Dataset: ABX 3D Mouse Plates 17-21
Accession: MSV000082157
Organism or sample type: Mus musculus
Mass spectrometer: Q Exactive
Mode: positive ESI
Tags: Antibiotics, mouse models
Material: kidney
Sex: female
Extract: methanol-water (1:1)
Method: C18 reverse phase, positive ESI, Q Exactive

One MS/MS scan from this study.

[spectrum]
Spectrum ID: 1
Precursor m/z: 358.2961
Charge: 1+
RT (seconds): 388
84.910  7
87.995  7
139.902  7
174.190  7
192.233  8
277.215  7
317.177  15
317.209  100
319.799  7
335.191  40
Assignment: Unknown.
